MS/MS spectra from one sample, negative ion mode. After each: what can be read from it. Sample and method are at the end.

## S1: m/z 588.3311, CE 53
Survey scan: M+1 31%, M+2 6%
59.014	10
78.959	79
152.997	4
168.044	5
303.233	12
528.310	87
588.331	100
Fragments are those of a lysophosphatidylcholine. Mass fits LPC 20:4, C28H50NO7P, as [M+HCOO]-. The chain is known only by its carbons and double bonds. RT = 9.0 min.
Peak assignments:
  59.014 C2H3O2-
  78.959 O3P-
  152.997 C3H6O5P-
  168.044 C4H11NO4P-
  303.233 C20H31O2-
  528.310 C27H47NO7P-
  588.331 precursor

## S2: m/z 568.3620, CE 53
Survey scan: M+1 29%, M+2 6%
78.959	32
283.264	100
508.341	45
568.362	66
lysophosphatidylcholine; LPC 18:0; C26H54NO7P; [M+HCOO]-. Branching and the place of the chain on the backbone are not determined. RT = 9.0 min.
Peak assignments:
  78.959 O3P-
  283.264 C18H35O2-
  508.341 C25H51NO7P-
  568.362 precursor

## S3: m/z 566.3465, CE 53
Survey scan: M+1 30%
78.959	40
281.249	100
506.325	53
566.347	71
Level 3: LPC 18:1 | C26H52NO7P | [M+HCOO]-. RT = 9.0 min.
Peak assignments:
  78.959 O3P-
  281.249 C18H33O2-
  506.325 C25H49NO7P-
  566.347 precursor

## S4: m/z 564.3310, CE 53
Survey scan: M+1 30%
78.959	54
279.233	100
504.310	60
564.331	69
lysophosphatidylcholine; LPC 18:2; C26H50NO7P; [M+HCOO]-. RT = 9.1 min.
Peak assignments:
  78.959 O3P-
  279.233 C18H31O2-
  504.310 C25H47NO7P-
  564.331 precursor

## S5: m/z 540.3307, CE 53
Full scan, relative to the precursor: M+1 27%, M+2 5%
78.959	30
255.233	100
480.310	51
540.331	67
Level 3: LPC 16:0 | C24H50NO7P | [M+HCOO]-. Branching and the place of the chain on the backbone are not determined. RT = 9.1 min.
Peak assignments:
  78.959 O3P-
  255.233 C16H31O2-
  480.310 C23H47NO7P-
  540.331 precursor

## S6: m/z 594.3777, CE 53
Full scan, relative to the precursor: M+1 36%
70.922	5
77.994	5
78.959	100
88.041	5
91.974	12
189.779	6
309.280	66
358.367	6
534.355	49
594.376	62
[M+HCOO]- of LPC 20:1, C28H56NO7P (rule-based lipid annotation). Double-bond position and branching are not determined. RT = 9.2 min.
Peak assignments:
  78.959 O3P-
  88.041 C3H6NO2-
  309.280 C20H37O2-
  594.376 precursor

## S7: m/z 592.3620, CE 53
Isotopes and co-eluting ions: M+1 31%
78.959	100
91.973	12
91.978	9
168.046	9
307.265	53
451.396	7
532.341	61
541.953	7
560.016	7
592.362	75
Level 3: LPC 20:2 | C28H54NO7P | [M+HCOO]-. RT = 9.2 min.
Peak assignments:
  78.959 O3P-
  168.046 C11H6NO-
  307.265 C20H35O2-
  592.362 precursor

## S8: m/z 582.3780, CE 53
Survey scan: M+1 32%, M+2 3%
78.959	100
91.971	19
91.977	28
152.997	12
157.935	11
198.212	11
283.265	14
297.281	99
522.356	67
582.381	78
Lipid: LPC 19:0 (C27H56NO7P, [M+HCOO]-). Branching and the place of the chain on the backbone are not determined. RT = 9.2 min.
Peak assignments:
  78.959 O3P-
  152.997 C3H6O5P-
  283.265 C18H35O2-
  297.281 C19H37O2-
  582.381 precursor

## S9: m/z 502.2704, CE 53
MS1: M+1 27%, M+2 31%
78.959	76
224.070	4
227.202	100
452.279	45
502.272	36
Lipid LPC 14:0 (C22H46NO7P, [M+Cl]-); chains and positions are not fixed. RT = 9.4 min.
Peak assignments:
  227.202 C14H27O2-
  502.272 precursor

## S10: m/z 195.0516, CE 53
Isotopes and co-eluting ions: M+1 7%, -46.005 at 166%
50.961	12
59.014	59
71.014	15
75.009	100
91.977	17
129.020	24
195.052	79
Ion formula C6H11O7-; adduct and structure open. RT = 11.2 min.
Peak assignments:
  59.014 C2H3O2-
  71.014 C3H3O2-
  75.009 C2H3O3-
  129.020 C5H5O4-
  195.052 precursor

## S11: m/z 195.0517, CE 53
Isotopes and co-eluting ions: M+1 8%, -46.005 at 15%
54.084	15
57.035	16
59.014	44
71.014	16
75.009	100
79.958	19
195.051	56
Ion formula C6H11O7-; adduct and structure open. RT = 12.1 min.
Peak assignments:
  57.035 C3H5O-
  59.014 C2H3O2-
  71.014 C3H3O2-
  75.009 C2H3O3-
  195.051 precursor

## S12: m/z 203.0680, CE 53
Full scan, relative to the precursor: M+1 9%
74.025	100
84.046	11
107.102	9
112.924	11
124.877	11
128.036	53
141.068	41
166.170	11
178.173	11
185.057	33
Ion formula C7H11N2O5-; adduct and structure open. Class: Carboxylic acids and derivatives. RT = 12.6 min.
Peak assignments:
  74.025 C2H4NO2-
  84.046 C4H6NO-
  128.036 C5H6NO3-
  141.068 C6H9N2O2-
  185.057 C7H9N2O4-

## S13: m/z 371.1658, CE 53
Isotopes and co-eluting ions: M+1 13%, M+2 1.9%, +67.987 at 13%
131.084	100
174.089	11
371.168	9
Ion formula C12H24N6NaO6-; adduct and structure open. Another ion of the same compound would help confirm this. RT = 12.8 min.
Peak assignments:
  174.089 C6H12N3O3-
  371.168 precursor

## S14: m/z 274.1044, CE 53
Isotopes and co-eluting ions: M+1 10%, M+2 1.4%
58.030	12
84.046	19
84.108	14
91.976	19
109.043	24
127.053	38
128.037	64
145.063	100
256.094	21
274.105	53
Ion formula C10H16N3O6-; adduct and structure open. Class: Carboxylic acids and derivatives. RT = 13.0 min.
Peak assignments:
  58.030 C2H4NO-
  84.046 C4H6NO-
  128.037 C5H6NO3-
  145.063 C5H9N2O3-
  256.094 C10H14N3O5-
  274.105 precursor

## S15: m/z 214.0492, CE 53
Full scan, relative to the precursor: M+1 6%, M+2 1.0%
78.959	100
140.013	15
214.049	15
Ion formula C5H13NO6P-; adduct and structure open. Class: Glycerophospholipids. RT = 13.0 min.
Peak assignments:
  78.959 O3P-
  140.013 C2H7NO4P-
  214.049 precursor

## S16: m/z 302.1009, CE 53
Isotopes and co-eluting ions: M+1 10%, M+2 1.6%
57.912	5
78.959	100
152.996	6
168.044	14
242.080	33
Ion formula C9H21NO8P-; adduct and structure open. Class: Organic phosphoric acids and derivatives. RT = 14.2 min.
Peak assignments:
  78.959 O3P-
  152.996 C3H6O5P-
  168.044 C4H11NO4P-
  242.080 C7H17NO6P-
Possible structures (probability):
  Glycero-3-phosphocholine, C[N+](C)(C)CCOP(=O)([O-])OCC(O)CO as [M+HCOO]- (0.28)
  CN(C)CCOP(=O)(O)OCC(O)CO as [M+CH3COO]- (0.09)
  beta-glycerylphosphocholine, C[N+](C)(C)CCOP(=O)([O-])OC(CO)CO as [M+HCOO]- (0.05)
  not listed (0.58)

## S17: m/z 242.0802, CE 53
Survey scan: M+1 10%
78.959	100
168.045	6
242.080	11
C7H17NO6P-; most likely C7H18NO6P as [M-H]-. No structure assigned. RT = 14.2 min.
Peak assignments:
  78.959 O3P-
  242.080 precursor
Possible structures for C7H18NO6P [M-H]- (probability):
  CN(C)CCOP(=O)(O)OCC(O)CO (0.30)
  NCCCCOP(=O)(O)OCC(O)CO (in silico) (0.03)
  not listed (0.67)

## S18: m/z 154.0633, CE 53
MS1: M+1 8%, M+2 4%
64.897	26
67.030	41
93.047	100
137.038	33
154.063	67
Ion formula C6H8N3O2-; adduct and structure open. RT = 16.7 min.
Peak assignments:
  67.030 C3H3N2-
  93.047 C5H5N2-
  154.063 precursor

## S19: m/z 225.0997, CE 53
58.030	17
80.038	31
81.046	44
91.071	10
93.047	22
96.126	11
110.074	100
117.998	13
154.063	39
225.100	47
C9H14N4O3, seen as [M-H]-. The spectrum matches Carnosine, NCCC(=O)NC(Cc1cnc[nH]1)C(=O)O (MSI level 2). Isomers are not excluded. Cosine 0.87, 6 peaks. RT = 16.8 min.
Peak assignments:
  58.030 C2H4NO-
  80.038 C4H4N2-•
  81.046 C4H5N2- (*Cc1cnc[nH]1)
  93.047 C5H5N2-
  154.063 C6H8N3O2- (*NC(Cc1cnc[nH]1)C(=O)O)
  225.100 precursor

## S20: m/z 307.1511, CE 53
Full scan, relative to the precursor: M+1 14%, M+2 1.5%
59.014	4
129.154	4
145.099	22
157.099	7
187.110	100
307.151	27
C12H23N2O7-; most likely C12H24N2O7 as [M-H]-. No structure assigned. RT = 18.1 min.
Peak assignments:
  59.014 C2H3O2-
  145.099 C6H13N2O2-
  157.099 C7H13N2O2-
  187.110 C8H15N2O3-
  307.151 precursor
Possible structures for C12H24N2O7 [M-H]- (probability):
  NC(CCCCNC1OC(CO)C(O)C(O)C1O)C(=O)O (0.16)
  fructosyl-lysine, NC(CCCCNCC(=O)C(O)C(O)C(O)CO)C(=O)O (0.12)
  NC(CCCCNC(C=O)C(O)C(O)C(O)CO)C(=O)O (0.07)
  not listed (0.65)

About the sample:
Source: Rattus norvegicus
MS platform: Thermo Q Exactive Orbitrap
Preparation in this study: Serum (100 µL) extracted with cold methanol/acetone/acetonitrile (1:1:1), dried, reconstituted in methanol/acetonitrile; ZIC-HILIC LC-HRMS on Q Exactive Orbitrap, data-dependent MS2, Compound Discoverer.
Material: serum
Treatment: fluoxetine
Time: 3 weeks treatment
Health: control (group housed)
Dose: 15 mg/kg/day
Data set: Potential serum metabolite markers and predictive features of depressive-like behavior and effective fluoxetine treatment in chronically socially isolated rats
